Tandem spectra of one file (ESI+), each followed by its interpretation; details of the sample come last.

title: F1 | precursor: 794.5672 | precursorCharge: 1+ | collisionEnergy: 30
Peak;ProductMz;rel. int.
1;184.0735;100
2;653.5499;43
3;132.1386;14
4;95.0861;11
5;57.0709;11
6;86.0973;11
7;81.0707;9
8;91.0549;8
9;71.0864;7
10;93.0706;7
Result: Composition C45H81NO8P+; not identified further. Confidence 0.95. Retention time: 181 s.
Peak formulas, by exact mass: m/z 184.0735 C5H15NO4P+; m/z 132.1386 C7H18NO+; m/z 95.0861 C7H11+; m/z 93.0706 C7H9+; m/z 91.0549 C7H7+; m/z 86.0973 C5H12N+; m/z 81.0707 C6H9+; m/z 71.0864 C5H11+; m/z 57.0709 C4H9+

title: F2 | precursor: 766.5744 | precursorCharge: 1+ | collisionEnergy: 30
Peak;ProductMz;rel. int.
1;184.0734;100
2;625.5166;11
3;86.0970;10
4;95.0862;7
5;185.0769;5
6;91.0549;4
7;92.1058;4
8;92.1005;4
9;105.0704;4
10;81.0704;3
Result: [M+H]+ of PC O-36:5, C44H80NO7P (rule-based lipid annotation). Only the total of carbons and double bonds is known. Retention time: 167 s.
Peak formulas, by exact mass: m/z 184.0734 C5H15NO4P+; m/z 95.0862 C7H11+; m/z 86.0970 C5H12N+

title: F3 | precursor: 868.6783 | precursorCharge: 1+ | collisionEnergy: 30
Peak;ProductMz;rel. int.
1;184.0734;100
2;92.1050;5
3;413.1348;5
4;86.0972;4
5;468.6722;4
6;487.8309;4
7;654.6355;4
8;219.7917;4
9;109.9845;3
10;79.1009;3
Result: [M+H]+ of PC 42:3, C50H94NO8P (rule-based lipid annotation). Retention time: 188 s.
Peak formulas, by exact mass: m/z 184.0734 C5H15NO4P+; m/z 86.0972 C5H12N+

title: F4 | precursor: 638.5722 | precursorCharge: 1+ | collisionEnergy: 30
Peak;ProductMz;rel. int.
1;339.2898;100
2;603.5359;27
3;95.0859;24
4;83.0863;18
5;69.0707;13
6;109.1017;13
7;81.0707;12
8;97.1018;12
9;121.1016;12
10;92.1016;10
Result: Lipid: DG 18:1_18:1 (C39H72O5, [M+NH4]+). Double-bond positions are not determined. Retention time: 189 s.
Peak formulas, by exact mass: m/z 603.5359 C39H71O4+ loss of H2O + NH3; m/z 339.2898 C21H39O3+; m/z 121.1016 C9H13+; m/z 109.1017 C8H13+; m/z 97.1018 C7H13+; m/z 95.0859 C7H11+; m/z 83.0863 C6H11+; m/z 81.0707 C6H9+; m/z 69.0707 C5H9+

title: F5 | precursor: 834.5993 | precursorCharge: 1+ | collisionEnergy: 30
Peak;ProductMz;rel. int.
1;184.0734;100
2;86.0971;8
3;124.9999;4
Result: Lipid: PC 40:6 (C48H84NO8P, [M+H]+). Retention time: 167 s.
Peak formulas, by exact mass: m/z 184.0734 C5H15NO4P+; m/z 86.0971 C5H12N+

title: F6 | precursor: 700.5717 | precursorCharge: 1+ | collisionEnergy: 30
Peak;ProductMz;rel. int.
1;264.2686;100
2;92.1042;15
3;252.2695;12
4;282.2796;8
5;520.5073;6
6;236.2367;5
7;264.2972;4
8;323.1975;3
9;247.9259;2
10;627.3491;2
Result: Fragments are those of a hexosylceramide. Mass fits HexCer 18:1;O2/16:0, C40H77NO8, as [M+H]+. Retention time: 165 s.
Peak formulas, by exact mass: m/z 282.2796 C18H36NO+; m/z 252.2695 C17H34N+

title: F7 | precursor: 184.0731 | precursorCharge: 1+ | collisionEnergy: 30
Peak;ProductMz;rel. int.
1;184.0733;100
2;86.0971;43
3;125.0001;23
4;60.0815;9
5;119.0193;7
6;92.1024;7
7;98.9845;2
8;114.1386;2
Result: Composition C5H15NO4P+; not identified further. May be an in-source fragment. Confidence 1.00. Retention time: 171 s.
Peak formulas, by exact mass: m/z 184.0733 C5H15NO4P+ precursor; m/z 125.0001 C2H6O4P+ loss of C3H9N; m/z 98.9845 H4O4P+ loss of C5H11N; m/z 86.0971 C5H12N+ loss of H3PO4; m/z 60.0815 C3H10N+

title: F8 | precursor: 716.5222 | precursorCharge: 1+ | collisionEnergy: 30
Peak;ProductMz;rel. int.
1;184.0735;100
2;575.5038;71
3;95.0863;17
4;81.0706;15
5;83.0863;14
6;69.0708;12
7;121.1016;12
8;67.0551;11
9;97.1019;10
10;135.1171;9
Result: Composition C39H75NO8P+; not identified further. Confidence 1.00. Retention time: 166 s.
Peak formulas, by exact mass: m/z 575.5038 C37H67O4+; m/z 184.0735 C5H15NO4P+; m/z 135.1171 C10H15+; m/z 121.1016 C9H13+; m/z 97.1019 C7H13+; m/z 95.0863 C7H11+; m/z 83.0863 C6H11+; m/z 81.0706 C6H9+; m/z 69.0708 C5H9+; m/z 67.0551 C5H7+

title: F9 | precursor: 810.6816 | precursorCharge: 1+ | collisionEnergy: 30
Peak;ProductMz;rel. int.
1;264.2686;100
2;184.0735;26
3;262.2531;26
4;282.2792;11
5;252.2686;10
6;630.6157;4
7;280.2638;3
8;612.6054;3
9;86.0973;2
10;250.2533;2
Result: Level 3: HexCer 18:1;O2/24:1 | C48H91NO8 | [M+H]+. Double-bond positions are not determined. Retention time: 186 s.

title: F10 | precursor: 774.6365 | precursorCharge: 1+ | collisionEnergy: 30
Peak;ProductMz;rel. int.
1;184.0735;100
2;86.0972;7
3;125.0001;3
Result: Lipid: PC O-36:1 (C44H88NO7P, [M+H]+). Retention time: 183 s.
Peak formulas, by exact mass: m/z 184.0735 C5H15NO4P+; m/z 86.0972 C5H12N+

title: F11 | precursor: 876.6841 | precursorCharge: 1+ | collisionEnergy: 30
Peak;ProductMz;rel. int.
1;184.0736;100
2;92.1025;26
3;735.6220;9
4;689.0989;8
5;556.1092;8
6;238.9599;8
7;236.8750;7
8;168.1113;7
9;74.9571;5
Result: ether phosphatidylcholine; PC O-44:6; C52H94NO7P; [M+H]+. Retention time: 190 s.
Peak formulas, by exact mass: m/z 184.0736 C5H15NO4P+

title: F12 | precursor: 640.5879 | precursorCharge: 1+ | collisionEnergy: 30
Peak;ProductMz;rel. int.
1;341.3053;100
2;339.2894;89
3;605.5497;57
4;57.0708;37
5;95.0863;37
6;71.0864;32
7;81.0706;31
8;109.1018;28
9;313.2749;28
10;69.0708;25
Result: Head-group and chain ions give diacylglycerol: DG 18:0_18:1, C39H74O5, [M+NH4]+. Retention time: 192 s.
Peak formulas, by exact mass: m/z 341.3053 C21H41O3+; m/z 313.2749 C19H37O3+; m/z 109.1018 C8H13+; m/z 95.0863 C7H11+; m/z 81.0706 C6H9+; m/z 71.0864 C5H11+; m/z 69.0708 C5H9+; m/z 57.0708 C4H9+

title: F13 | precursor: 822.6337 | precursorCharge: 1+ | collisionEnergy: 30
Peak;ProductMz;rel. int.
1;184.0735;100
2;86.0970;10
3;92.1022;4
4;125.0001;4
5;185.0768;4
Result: Level 3: PC O-40:5 | C48H88NO7P | [M+H]+. Retention time: 179 s.
Peak formulas, by exact mass: m/z 184.0735 C5H15NO4P+; m/z 86.0970 C5H12N+

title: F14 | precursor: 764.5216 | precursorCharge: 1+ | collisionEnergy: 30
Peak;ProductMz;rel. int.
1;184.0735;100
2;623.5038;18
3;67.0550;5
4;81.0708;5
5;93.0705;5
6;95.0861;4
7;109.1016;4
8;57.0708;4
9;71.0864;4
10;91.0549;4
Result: Composition C41H76NNaO8P+; not identified further. Likely class: Glycerophospholipids. This ion alone may not settle the call. Confidence 0.98. Retention time: 166 s.
Peak formulas, by exact mass: m/z 623.5038 C39H68NaO4+; m/z 109.1016 C8H13+; m/z 95.0861 C7H11+; m/z 93.0705 C7H9+; m/z 81.0708 C6H9+; m/z 67.0550 C5H7+; m/z 57.0708 C4H9+

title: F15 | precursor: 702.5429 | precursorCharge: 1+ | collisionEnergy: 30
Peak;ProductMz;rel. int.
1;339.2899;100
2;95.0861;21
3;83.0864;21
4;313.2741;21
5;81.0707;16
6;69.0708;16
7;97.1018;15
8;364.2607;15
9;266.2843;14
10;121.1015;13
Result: Composition C39H77NO7P+; not identified further. Likely class: Glycerophospholipids. Confidence 1.00. Retention time: 181 s.
Peak formulas, by exact mass: m/z 339.2899 C21H39O3+; m/z 313.2741 C19H37O3+; m/z 121.1015 C9H13+; m/z 97.1018 C7H13+; m/z 95.0861 C7H11+; m/z 83.0864 C6H11+; m/z 81.0707 C6H9+; m/z 69.0708 C5H9+

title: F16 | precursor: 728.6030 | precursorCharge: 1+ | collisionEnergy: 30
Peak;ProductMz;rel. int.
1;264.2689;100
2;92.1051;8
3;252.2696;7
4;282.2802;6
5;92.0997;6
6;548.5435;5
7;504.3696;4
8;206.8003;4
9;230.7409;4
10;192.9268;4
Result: Lipid: HexCer 18:1;O2/18:0 (C42H81NO8, [M+H]+). Retention time: 174 s.
Peak formulas, by exact mass: m/z 548.5435 C36H70NO2+; m/z 282.2802 C18H36NO+; m/z 264.2689 C18H34N+; m/z 252.2696 C17H34N+

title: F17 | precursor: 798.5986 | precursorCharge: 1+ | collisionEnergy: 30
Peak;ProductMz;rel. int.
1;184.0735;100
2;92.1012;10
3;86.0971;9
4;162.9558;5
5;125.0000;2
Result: Composition C45H85NO8P+; not identified further. Confidence 1.00. Retention time: 171 s.
Peak formulas, by exact mass: m/z 184.0735 C5H15NO4P+; m/z 86.0971 C5H12N+

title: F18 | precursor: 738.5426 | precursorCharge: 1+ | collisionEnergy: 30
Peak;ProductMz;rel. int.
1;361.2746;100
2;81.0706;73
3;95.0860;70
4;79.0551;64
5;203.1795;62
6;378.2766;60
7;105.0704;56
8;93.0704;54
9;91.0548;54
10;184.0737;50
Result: ether phosphatidylcholine; PC O-34:5; C42H76NO7P; [M+H]+. Retention time: 175 s.
Peak formulas, by exact mass: m/z 361.2746 C23H37O3+; m/z 184.0737 C5H15NO4P+; m/z 105.0704 C8H9+; m/z 95.0860 C7H11+; m/z 93.0704 C7H9+; m/z 91.0548 C7H7+; m/z 81.0706 C6H9+; m/z 79.0551 C6H7+

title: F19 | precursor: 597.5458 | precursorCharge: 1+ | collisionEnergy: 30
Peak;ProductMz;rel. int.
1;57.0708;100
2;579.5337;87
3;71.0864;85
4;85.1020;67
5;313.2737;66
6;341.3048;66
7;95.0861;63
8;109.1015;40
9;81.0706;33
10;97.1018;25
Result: Likely formula C37H72O5 ([M+H]+, ion C37H73O5+). Likely class: Glycerolipids. Confidence 0.97. Retention time: 193 s.
Peak formulas, by exact mass: m/z 109.1015 C8H13+; m/z 97.1018 C7H13+; m/z 95.0861 C7H11+; m/z 85.1020 C6H13+; m/z 81.0706 C6H9+; m/z 71.0864 C5H11+; m/z 57.0708 C4H9+

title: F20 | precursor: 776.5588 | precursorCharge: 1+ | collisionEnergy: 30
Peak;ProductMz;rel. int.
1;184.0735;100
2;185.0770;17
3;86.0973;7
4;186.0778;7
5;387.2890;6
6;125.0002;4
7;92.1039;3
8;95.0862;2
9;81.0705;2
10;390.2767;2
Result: Tentative composition C45H79NO7P+. Retention time: 174 s.
Peak formulas, by exact mass: m/z 184.0735 C5H15NO4P+; m/z 86.0973 C5H12N+

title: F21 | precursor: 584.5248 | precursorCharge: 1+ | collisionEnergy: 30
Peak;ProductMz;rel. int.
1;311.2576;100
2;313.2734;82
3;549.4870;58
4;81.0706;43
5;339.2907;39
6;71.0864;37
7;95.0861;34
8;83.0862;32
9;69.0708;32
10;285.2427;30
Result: DG 32:1, C35H66O5, [M+NH4]+; diacylglycerol by its class-specific fragments. Retention time: 182 s.
Peak formulas, by exact mass: m/z 339.2907 C21H39O3+; m/z 285.2427 C17H33O3+; m/z 95.0861 C7H11+; m/z 83.0862 C6H11+; m/z 81.0706 C6H9+; m/z 71.0864 C5H11+; m/z 69.0708 C5H9+

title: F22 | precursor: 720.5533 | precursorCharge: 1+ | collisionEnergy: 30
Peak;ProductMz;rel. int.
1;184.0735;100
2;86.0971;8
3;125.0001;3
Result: [M+H]+ of PC 31:0, C39H78NO8P (rule-based lipid annotation). Retention time: 166 s.
Peak formulas, by exact mass: m/z 184.0735 C5H15NO4P+; m/z 86.0971 C5H12N+

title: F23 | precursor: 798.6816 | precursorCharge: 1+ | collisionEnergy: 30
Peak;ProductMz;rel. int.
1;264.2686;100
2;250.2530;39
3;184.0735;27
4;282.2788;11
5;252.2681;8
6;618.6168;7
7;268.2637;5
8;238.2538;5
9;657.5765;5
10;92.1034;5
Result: Fragments are those of a hexosylceramide. Mass fits HexCer 41:1;O2, C47H91NO8, as [M+H]+. Retention time: 189 s.
Peak formulas, by exact mass: m/z 268.2637 C17H34NO+; m/z 238.2538 C16H32N+

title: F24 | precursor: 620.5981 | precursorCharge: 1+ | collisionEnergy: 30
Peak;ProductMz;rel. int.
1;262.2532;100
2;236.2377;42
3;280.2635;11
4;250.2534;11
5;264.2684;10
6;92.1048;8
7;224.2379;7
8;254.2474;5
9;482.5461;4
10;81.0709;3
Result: Likely formula C40H77NO3 ([M+H]+, ion C40H78NO3+). Confidence 0.93. Retention time: 189 s.
Peak formulas, by exact mass: m/z 262.2532 C18H32N+; m/z 250.2534 C17H32N+; m/z 236.2377 C16H30N+; m/z 224.2379 C15H30N+

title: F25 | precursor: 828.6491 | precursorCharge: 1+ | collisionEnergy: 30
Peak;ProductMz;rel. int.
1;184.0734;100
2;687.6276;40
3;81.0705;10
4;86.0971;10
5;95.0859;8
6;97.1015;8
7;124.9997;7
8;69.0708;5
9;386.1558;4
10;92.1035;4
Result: Composition C47H91NO8P+; not identified further. Likely class: Glycerophospholipids. Confidence 0.99. Retention time: 192 s.
Peak formulas, by exact mass: m/z 184.0734 C5H15NO4P+; m/z 124.9997 C2H6O4P+; m/z 97.1015 C7H13+; m/z 95.0859 C7H11+; m/z 86.0971 C5H12N+; m/z 81.0705 C6H9+; m/z 69.0708 C5H9+

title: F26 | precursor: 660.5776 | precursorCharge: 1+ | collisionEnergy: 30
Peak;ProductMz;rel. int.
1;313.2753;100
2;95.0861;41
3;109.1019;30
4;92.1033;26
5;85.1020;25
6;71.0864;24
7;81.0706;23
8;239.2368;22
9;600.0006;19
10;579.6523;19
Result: Likely formula C38H74O7 ([M+NH4]+, ion C38H78NO7+). Likely class: Glycerolipids. Confidence 0.95. Retention time: 181 s.
Chance of each structure for C38H74O7 [M+NH4]+: CCCCCCCCCCCCCCCC(=O)OCC(O)COCC(O)COC(=O)CCCCCCCCCCCCCCC (in silico), p=0.09; CC(C)CCCCCCCCCCCCC(=O)OCC(O)COCC(O)COC(=O)CCCCCCCCCCCCC(C)C, p=0.08; CCCCCCCCCCCCCCCC(=O)OCC(CO)OC(CO)COC(=O)CCCCCCCCCCCCCCC, p=0.03; something else, p=0.80
Peak formulas, by exact mass: m/z 313.2753 C19H37O3+; m/z 109.1019 C8H13+; m/z 95.0861 C7H11+; m/z 85.1020 C6H13+; m/z 81.0706 C6H9+; m/z 71.0864 C5H11+

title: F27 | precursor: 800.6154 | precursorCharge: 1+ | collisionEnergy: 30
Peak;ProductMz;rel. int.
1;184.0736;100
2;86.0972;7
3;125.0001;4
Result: Likely formula C45H86NO8P ([M+H]+, ion C45H87NO8P+). Likely class: Glycerophospholipids. Confidence 0.98. Retention time: 175 s.
Peak formulas, by exact mass: m/z 184.0736 C5H15NO4P+; m/z 86.0972 C5H12N+

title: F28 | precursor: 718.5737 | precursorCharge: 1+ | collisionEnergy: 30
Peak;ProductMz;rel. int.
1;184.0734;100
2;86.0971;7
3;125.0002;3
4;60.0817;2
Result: [M+H]+ of PC O-32:1, C40H80NO7P (rule-based lipid annotation). Retention time: 169 s.
Peak formulas, by exact mass: m/z 184.0734 C5H15NO4P+; m/z 86.0971 C5H12N+

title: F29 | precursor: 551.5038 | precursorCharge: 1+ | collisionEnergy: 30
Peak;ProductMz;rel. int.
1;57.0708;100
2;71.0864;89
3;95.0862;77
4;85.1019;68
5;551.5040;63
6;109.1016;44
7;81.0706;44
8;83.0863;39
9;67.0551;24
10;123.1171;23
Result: Composition C35H67O4+; not identified further. Confidence 1.00. Retention time: 186 s.
Peak formulas, by exact mass: m/z 551.5040 C35H67O4+ precursor; m/z 123.1171 C9H15+; m/z 109.1016 C8H13+; m/z 95.0862 C7H11+; m/z 85.1019 C6H13+; m/z 83.0863 C6H11+; m/z 81.0706 C6H9+; m/z 71.0864 C5H11+; m/z 67.0551 C5H7+; m/z 57.0708 C4H9+

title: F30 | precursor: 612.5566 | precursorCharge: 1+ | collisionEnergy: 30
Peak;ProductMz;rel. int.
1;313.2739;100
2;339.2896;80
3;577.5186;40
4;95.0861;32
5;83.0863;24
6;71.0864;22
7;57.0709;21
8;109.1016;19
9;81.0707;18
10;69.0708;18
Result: DG 16:0_18:1, C37H70O5, [M+NH4]+; diacylglycerol by its class-specific fragments. Retention time: 187 s.
Peak formulas, by exact mass: m/z 109.1016 C8H13+; m/z 95.0861 C7H11+; m/z 83.0863 C6H11+; m/z 81.0707 C6H9+; m/z 71.0864 C5H11+; m/z 69.0708 C5H9+; m/z 57.0709 C4H9+

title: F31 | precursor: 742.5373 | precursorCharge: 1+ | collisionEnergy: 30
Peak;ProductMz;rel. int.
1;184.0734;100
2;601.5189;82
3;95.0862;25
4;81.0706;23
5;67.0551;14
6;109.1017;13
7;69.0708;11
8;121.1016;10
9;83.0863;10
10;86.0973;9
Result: Composition C39H78NNaO8P+; not identified further. This ion alone may not settle the call. Confidence 0.98. Retention time: 169 s.
Peak formulas, by exact mass: m/z 601.5189 C37H70NaO4+; m/z 121.1016 C9H13+; m/z 109.1017 C8H13+; m/z 95.0862 C7H11+; m/z 86.0973 C5H12N+; m/z 83.0863 C6H11+; m/z 81.0706 C6H9+; m/z 69.0708 C5H9+; m/z 67.0551 C5H7+

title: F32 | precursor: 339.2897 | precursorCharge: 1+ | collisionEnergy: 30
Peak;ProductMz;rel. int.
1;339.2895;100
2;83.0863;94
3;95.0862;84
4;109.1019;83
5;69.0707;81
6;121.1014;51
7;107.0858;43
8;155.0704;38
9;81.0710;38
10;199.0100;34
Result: Composition C21H39O3+; not identified further. May be an in-source fragment. Confidence 1.00. Retention time: 184 s.
Peak formulas, by exact mass: m/z 339.2895 C21H39O3+ precursor; m/z 155.0704 C8H11O3+; m/z 121.1014 C9H13+; m/z 109.1019 C8H13+; m/z 107.0858 C8H11+; m/z 95.0862 C7H11+; m/z 83.0863 C6H11+; m/z 81.0710 C6H9+; m/z 69.0707 C5H9+

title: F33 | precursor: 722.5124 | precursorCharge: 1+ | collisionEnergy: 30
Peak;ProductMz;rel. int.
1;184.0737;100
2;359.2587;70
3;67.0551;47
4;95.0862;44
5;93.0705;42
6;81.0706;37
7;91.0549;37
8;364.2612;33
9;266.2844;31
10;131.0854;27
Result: Composition C41H73NO7P+; not identified further. Confidence 1.00. Retention time: 166 s.
Peak formulas, by exact mass: m/z 364.2612 C22H36O4+•; m/z 359.2587 C23H35O3+; m/z 184.0737 C5H15NO4P+; m/z 131.0854 C10H11+; m/z 95.0862 C7H11+; m/z 93.0705 C7H9+; m/z 91.0549 C7H7+; m/z 81.0706 C6H9+; m/z 67.0551 C5H7+

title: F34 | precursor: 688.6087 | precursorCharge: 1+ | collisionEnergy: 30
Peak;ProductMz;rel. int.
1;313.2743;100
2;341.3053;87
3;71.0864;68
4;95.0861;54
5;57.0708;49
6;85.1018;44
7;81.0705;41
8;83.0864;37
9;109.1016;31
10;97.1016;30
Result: Likely formula C40H78O7 ([M+NH4]+, ion C40H82NO7+). Likely class: Glycerolipids. Confidence 0.97. Retention time: 186 s.
Chance of each structure for C40H78O7 [M+NH4]+: CCCCCCCCCCCCCCCCCC(=O)OCC(O)COCC(O)COC(=O)CCCCCCCCCCCCCCC (in silico), p=0.08; CCCCCCCCCCCCCCCCCC(=O)OCC(CO)OC(CO)COC(=O)CCCCCCCCCCCCCCC, p=0.06; CC(C)CCCCCCCCCCCCCCC(=O)OCC(O)COCC(O)COC(=O)CCCCCCCCCCCCC(C)C (in silico), p=0.05; something else, p=0.81
Peak formulas, by exact mass: m/z 341.3053 C21H41O3+; m/z 313.2743 C19H37O3+; m/z 109.1016 C8H13+; m/z 97.1016 C7H13+; m/z 95.0861 C7H11+; m/z 85.1018 C6H13+; m/z 83.0864 C6H11+; m/z 81.0705 C6H9+; m/z 71.0864 C5H11+; m/z 57.0708 C4H9+

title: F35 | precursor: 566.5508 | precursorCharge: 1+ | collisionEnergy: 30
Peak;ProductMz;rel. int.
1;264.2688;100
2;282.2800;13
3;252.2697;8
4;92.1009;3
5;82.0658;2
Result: Lipid: Cer 18:1;O2/18:0 (C36H71NO3, [M+H]+). Retention time: 181 s.
Peak formulas, by exact mass: m/z 282.2800 C18H36NO+; m/z 264.2688 C18H34N+; m/z 252.2697 C17H34N+

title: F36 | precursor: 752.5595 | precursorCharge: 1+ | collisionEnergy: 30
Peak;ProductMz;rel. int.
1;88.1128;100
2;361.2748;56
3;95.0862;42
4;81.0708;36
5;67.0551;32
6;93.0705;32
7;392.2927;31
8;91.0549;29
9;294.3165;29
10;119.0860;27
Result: Composition C43H79NO7P+; not identified further. Confidence 0.99. Retention time: 187 s.
Peak formulas, by exact mass: m/z 392.2927 C24H40O4+•; m/z 361.2748 C23H37O3+; m/z 294.3165 C20H40N+; m/z 119.0860 C9H11+; m/z 95.0862 C7H11+; m/z 93.0705 C7H9+; m/z 91.0549 C7H7+; m/z 88.1128 C5H14N+; m/z 81.0708 C6H9+; m/z 67.0551 C5H7+

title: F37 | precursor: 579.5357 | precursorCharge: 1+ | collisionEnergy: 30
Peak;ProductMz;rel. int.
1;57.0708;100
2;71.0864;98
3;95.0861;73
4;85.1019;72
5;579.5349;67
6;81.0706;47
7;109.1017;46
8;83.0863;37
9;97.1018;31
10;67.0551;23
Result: Composition C37H71O4+; not identified further. Likely class: Glycerolipids. Confidence 1.00. Retention time: 191 s.
Peak formulas, by exact mass: m/z 579.5349 C37H71O4+ precursor; m/z 109.1017 C8H13+; m/z 97.1018 C7H13+; m/z 95.0861 C7H11+; m/z 85.1019 C6H13+; m/z 83.0863 C6H11+; m/z 81.0706 C6H9+; m/z 71.0864 C5H11+; m/z 67.0551 C5H7+; m/z 57.0708 C4H9+

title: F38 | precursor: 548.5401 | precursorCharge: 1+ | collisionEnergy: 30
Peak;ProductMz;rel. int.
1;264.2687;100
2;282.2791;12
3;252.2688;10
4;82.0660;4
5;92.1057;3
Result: Head-group and chain ions give ceramide: Cer 18:1;O2/18:0, C36H71NO3, [M+H-H2O]+. Retention time: 181 s.

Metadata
Sample origin: Homo sapiens
Mass spectrometer: Thermo Q Exactive Orbitrap
Material: melanoma cells
Strain: A375
Method: positive ion mode, C18 reversed phase
Extract: methanol
Sample: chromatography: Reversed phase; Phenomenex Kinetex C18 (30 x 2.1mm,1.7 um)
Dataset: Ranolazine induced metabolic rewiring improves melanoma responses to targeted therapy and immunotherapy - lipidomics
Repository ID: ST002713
